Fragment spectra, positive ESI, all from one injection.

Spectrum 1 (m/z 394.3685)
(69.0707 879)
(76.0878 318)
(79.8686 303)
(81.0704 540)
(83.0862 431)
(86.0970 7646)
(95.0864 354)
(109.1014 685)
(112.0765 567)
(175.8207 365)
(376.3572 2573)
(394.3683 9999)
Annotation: C25H48NO2+; most likely C25H47NO2 as [M+H]+. No structure assigned. Confidence 0.88. Eluted at 405 s.
Peak formulas, by exact mass: m/z 394.3683 C25H48NO2+ precursor; m/z 376.3572 C25H46NO+ loss of H2O; m/z 112.0765 C6H10NO+; m/z 109.1014 C8H13+; m/z 95.0864 C7H11+; m/z 86.0970 C5H12N+; m/z 83.0862 C6H11+; m/z 81.0704 C6H9+; m/z 69.0707 C5H9+

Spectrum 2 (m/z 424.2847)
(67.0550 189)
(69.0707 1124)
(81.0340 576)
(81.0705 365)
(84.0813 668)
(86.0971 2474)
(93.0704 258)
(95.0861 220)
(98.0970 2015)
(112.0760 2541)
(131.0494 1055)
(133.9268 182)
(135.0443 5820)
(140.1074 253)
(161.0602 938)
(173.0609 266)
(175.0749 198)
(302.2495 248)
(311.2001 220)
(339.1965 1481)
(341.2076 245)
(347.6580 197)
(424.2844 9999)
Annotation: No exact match. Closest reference: Piperchabamide c, O=C(C=CC=CCCCCCCC=Cc1ccc2c(c1)OCO2)N1CCCCC1 ([M+H]+ 396.2533), shifted by +28.0313 (+C2H4). That gives C27H37NO3 ([M+H]+). Most simply C2H4 more (chain two carbons longer, or two methyls), position undetermined. The formula is firmer than the structure. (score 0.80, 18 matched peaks). Eluted at 404 s.
Peak formulas, by exact mass: m/z 424.2844 C27H38NO3+ precursor; m/z 339.1965 C22H27O3+ loss of C5H11N; m/z 311.2001 C21H27O2+; m/z 175.0749 C11H11O2+; m/z 173.0609 C11H9O2+; m/z 161.0602 C10H9O2+; m/z 140.1074 C8H14NO+; m/z 135.0443 C8H7O2+; m/z 131.0494 C9H7O+; m/z 112.0760 C6H10NO+; m/z 98.0970 C6H12N+; m/z 95.0861 C7H11+; m/z 93.0704 C7H9+; m/z 86.0971 C5H12N+; m/z 84.0813 C5H10N+; m/z 81.0705 C6H9+; m/z 81.0340 C5H5O+; m/z 69.0707 C5H9+; m/z 67.0550 C5H7+

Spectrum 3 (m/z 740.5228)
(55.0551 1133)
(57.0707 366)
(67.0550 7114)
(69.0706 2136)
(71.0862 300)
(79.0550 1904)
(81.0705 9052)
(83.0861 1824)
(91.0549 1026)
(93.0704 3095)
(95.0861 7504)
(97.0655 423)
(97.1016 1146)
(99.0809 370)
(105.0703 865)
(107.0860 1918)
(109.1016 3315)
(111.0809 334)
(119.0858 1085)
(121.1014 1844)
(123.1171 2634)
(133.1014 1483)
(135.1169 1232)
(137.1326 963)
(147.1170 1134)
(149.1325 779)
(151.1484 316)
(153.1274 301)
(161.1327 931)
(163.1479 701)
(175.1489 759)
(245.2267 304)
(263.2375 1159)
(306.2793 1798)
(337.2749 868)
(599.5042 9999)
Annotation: Fragments are those of a phosphatidylethanolamine. Mass fits PE 36:4, C41H74NO8P, as [M+H]+. Sum composition; the individual chains are not resolved. Eluted at 431 s.
Peak formulas, by exact mass: m/z 599.5042 C39H67O4+; m/z 337.2749 C21H37O3+; m/z 306.2793 C20H36NO+; m/z 263.2375 C18H31O+; m/z 175.1489 C13H19+; m/z 163.1479 C12H19+; m/z 161.1327 C12H17+; m/z 149.1325 C11H17+; m/z 147.1170 C11H15+; m/z 137.1326 C10H17+; m/z 135.1169 C10H15+; m/z 133.1014 C10H13+; m/z 123.1171 C9H15+; m/z 121.1014 C9H13+; m/z 119.0858 C9H11+; m/z 109.1016 C8H13+; m/z 107.0860 C8H11+; m/z 105.0703 C8H9+; m/z 97.1016 C7H13+; m/z 97.0655 C6H9O+; m/z 95.0861 C7H11+; m/z 93.0704 C7H9+; m/z 91.0549 C7H7+; m/z 83.0861 C6H11+; m/z 81.0705 C6H9+; m/z 79.0550 C6H7+; m/z 69.0706 C5H9+; m/z 67.0550 C5H7+; m/z 55.0551 C4H7+

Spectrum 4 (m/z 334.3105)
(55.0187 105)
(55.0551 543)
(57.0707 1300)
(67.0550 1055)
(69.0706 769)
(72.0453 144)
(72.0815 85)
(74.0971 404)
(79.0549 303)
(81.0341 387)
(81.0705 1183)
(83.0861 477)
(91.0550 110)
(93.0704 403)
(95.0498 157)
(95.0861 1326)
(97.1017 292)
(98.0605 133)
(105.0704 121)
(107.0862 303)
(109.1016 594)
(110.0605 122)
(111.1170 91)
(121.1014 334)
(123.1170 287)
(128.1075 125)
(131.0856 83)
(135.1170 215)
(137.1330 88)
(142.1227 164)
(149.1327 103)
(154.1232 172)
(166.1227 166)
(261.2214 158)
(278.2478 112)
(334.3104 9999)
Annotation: The ion is C22H40NO+. Confidence 1.00. Eluted at 408 s.
Peak formulas, by exact mass: m/z 334.3104 C22H40NO+ precursor; m/z 278.2478 C18H32NO+ loss of C4H8; m/z 261.2214 C18H29O+ loss of C4H11N; m/z 166.1227 C10H16NO+; m/z 154.1232 C9H16NO+; m/z 149.1327 C11H17+; m/z 142.1227 C8H16NO+; m/z 137.1330 C10H17+; m/z 135.1170 C10H15+; m/z 131.0856 C10H11+; m/z 128.1075 C7H14NO+; m/z 123.1170 C9H15+; m/z 121.1014 C9H13+; m/z 111.1170 C8H15+; m/z 110.0605 C6H8NO+; m/z 109.1016 C8H13+; m/z 107.0862 C8H11+; m/z 105.0704 C8H9+; m/z 98.0605 C5H8NO+; m/z 97.1017 C7H13+; m/z 95.0861 C7H11+; m/z 95.0498 C6H7O+; m/z 93.0704 C7H9+; m/z 91.0550 C7H7+; m/z 83.0861 C6H11+; m/z 81.0705 C6H9+; m/z 81.0341 C5H5O+; m/z 79.0549 C6H7+; m/z 74.0971 C4H12N+; m/z 72.0815 C4H10N+; m/z 72.0453 C3H6NO+; m/z 69.0706 C5H9+; m/z 67.0550 C5H7+; m/z 57.0707 C4H9+; m/z 55.0551 C4H7+; m/z 55.0187 C3H3O+

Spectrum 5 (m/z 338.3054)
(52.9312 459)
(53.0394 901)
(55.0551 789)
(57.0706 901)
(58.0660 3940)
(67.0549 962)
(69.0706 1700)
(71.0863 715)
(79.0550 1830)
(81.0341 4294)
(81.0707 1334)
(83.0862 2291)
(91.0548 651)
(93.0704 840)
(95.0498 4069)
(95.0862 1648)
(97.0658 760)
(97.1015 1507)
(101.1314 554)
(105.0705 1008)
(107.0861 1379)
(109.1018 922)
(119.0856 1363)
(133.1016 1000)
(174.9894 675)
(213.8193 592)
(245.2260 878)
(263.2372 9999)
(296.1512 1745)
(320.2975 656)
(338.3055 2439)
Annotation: C21H40NO2+; most likely C21H39NO2 as [M+H]+. No structure assigned. Confidence 0.82. Eluted at 390 s.
Peak formulas, by exact mass: m/z 338.3055 C21H40NO2+ precursor; m/z 263.2372 C18H31O+ loss of C3H9NO; m/z 245.2260 C18H29+ loss of C3H11NO2; m/z 133.1016 C10H13+; m/z 119.0856 C9H11+; m/z 109.1018 C8H13+; m/z 107.0861 C8H11+; m/z 105.0705 C8H9+; m/z 97.1015 C7H13+; m/z 97.0658 C6H9O+; m/z 95.0862 C7H11+; m/z 95.0498 C6H7O+; m/z 93.0704 C7H9+; m/z 91.0548 C7H7+; m/z 83.0862 C6H11+; m/z 81.0707 C6H9+; m/z 81.0341 C5H5O+; m/z 79.0550 C6H7+; m/z 71.0863 C5H11+; m/z 69.0706 C5H9+; m/z 67.0549 C5H7+; m/z 58.0660 C3H8N+; m/z 57.0706 C4H9+; m/z 55.0551 C4H7+; m/z 53.0394 C4H5+
Possible structures for C21H39NO2 [M+H]+ (probability): CCCCCCCCCCCCCC=CC=CC(=O)NCCCO (in silico) 14%; not listed 86%

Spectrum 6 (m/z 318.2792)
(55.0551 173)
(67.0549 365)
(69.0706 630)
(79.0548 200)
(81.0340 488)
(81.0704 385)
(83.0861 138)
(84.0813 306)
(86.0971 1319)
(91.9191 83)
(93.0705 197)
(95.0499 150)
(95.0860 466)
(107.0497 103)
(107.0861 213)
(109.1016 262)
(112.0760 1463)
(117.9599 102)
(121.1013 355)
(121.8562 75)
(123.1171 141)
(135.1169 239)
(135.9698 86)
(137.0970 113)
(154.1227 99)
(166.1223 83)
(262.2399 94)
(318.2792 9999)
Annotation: The ion is C21H36NO+. Confidence 1.00. Eluted at 399 s.
Peak formulas, by exact mass: m/z 318.2792 C21H36NO+ precursor; m/z 166.1223 C10H16NO+; m/z 154.1227 C9H16NO+; m/z 137.0970 C9H13O+; m/z 135.1169 C10H15+; m/z 123.1171 C9H15+; m/z 121.1013 C9H13+; m/z 112.0760 C6H10NO+; m/z 109.1016 C8H13+; m/z 107.0861 C8H11+; m/z 107.0497 C7H7O+; m/z 95.0860 C7H11+; m/z 95.0499 C6H7O+; m/z 93.0705 C7H9+; m/z 86.0971 C5H12N+; m/z 84.0813 C5H10N+; m/z 83.0861 C6H11+; m/z 81.0704 C6H9+; m/z 81.0340 C5H5O+; m/z 79.0548 C6H7+; m/z 69.0706 C5H9+; m/z 67.0549 C5H7+; m/z 55.0551 C4H7+

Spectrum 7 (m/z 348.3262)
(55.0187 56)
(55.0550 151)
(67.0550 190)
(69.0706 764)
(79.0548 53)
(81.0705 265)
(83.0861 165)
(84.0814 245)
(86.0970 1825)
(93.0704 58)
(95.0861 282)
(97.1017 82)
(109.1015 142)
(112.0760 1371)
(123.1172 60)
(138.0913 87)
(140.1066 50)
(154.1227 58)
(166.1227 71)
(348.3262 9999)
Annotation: The ion is C23H42NO+. Confidence 1.00. Eluted at 435 s.
Peak formulas, by exact mass: m/z 348.3262 C23H42NO+ precursor; m/z 138.0913 C8H12NO+; m/z 112.0760 C6H10NO+; m/z 109.1015 C8H13+; m/z 97.1017 C7H13+; m/z 95.0861 C7H11+; m/z 86.0970 C5H12N+; m/z 84.0814 C5H10N+; m/z 83.0861 C6H11+; m/z 81.0705 C6H9+; m/z 69.0706 C5H9+; m/z 67.0550 C5H7+; m/z 55.0550 C4H7+

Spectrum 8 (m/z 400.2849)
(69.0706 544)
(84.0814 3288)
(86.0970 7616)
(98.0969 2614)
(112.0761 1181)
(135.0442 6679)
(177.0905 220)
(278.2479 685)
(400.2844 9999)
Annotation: C25H38NO3+; most likely C25H37NO3 as [M+H]+. No structure assigned. Confidence 0.99. Eluted at 394 s.
Peak formulas, by exact mass: m/z 400.2844 C25H38NO3+ precursor; m/z 278.2479 C18H32NO+; m/z 135.0442 C8H7O2+; m/z 112.0761 C6H10NO+; m/z 98.0969 C6H12N+; m/z 86.0970 C5H12N+; m/z 84.0814 C5H10N+; m/z 69.0706 C5H9+
Possible structures for C25H37NO3 [M+H]+ (probability): O=C(CCCCCCCCCCC=Cc1ccc2c(c1)OCO2)N1CCCCC1 (in silico) 18%; not listed 82%

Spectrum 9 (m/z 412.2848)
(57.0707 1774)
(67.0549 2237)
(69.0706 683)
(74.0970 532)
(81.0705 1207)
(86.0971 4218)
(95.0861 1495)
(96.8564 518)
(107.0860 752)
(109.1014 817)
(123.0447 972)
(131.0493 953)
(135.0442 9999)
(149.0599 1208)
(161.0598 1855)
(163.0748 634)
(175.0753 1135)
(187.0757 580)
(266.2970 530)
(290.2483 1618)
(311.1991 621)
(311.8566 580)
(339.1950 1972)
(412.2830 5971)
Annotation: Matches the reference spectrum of Brachystamide b. Formula C26H37NO3, ion [M+H]+, structure C(C)(C)CNC(=O)C=CC=CCCCCCCCCC=Cc1ccc2c(c1)OCO2. Chain isomers are possible. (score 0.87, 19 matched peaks). Eluted at 386 s.
Peak formulas, by exact mass: m/z 412.2830 C26H38NO3+ precursor; m/z 339.1950 C22H27O3+ loss of C4H11N; m/z 290.2483 C19H32NO+; m/z 187.0757 C12H11O2+; m/z 175.0753 C11H11O2+; m/z 163.0748 C10H11O2+; m/z 161.0598 C10H9O2+; m/z 149.0599 C9H9O2+; m/z 135.0442 C8H7O2+; m/z 131.0493 C9H7O+; m/z 123.0447 C7H7O2+; m/z 109.1014 C8H13+; m/z 107.0860 C8H11+; m/z 95.0861 C7H11+; m/z 86.0971 C5H12N+; m/z 81.0705 C6H9+; m/z 74.0970 C4H12N+; m/z 67.0549 C5H7+; m/z 57.0707 C4H9+

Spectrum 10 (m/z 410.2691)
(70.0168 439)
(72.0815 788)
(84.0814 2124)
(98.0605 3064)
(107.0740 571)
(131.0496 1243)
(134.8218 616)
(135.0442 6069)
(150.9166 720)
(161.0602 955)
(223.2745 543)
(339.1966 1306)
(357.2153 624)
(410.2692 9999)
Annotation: C26H36NO3+; most likely C26H35NO3 as [M+H]+. No structure assigned. Class: Benzodioxoles. Confidence 0.94. Eluted at 398 s.
Peak formulas, by exact mass: m/z 410.2692 C26H36NO3+ precursor; m/z 339.1966 C22H27O3+ loss of C4H9N; m/z 161.0602 C10H9O2+; m/z 135.0442 C8H7O2+; m/z 131.0496 C9H7O+; m/z 98.0605 C5H8NO+; m/z 84.0814 C5H10N+; m/z 72.0815 C4H10N+
Possible structures for C26H35NO3 [M+H]+ (probability): O=C(C=CC=CCCCCCCCCC=Cc1ccc2c(c1)OCO2)N1CCCC1 (in silico) 21%; not listed 79%

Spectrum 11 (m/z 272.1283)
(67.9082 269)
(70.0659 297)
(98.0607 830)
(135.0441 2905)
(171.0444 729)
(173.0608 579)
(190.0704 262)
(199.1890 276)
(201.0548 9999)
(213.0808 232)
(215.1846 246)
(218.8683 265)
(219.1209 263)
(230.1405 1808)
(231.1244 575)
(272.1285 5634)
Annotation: The ion is C16H18NO3+. Confidence 1.00. Eluted at 402 s.
Peak formulas, by exact mass: m/z 272.1285 C16H18NO3+ precursor; m/z 201.0548 C12H9O3+ loss of C4H9N; m/z 173.0608 C11H9O2+ loss of C5H9NO; m/z 171.0444 C11H7O2+; m/z 135.0441 C8H7O2+; m/z 98.0607 C5H8NO+

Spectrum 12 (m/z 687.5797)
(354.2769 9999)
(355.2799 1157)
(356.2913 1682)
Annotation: No confident match or formula. Eluted at 414 s.

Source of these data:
Organism listed for the study: Homo sapiens
Acquired on: Q Exactive
Extract: methanol-water (1:1)
Method: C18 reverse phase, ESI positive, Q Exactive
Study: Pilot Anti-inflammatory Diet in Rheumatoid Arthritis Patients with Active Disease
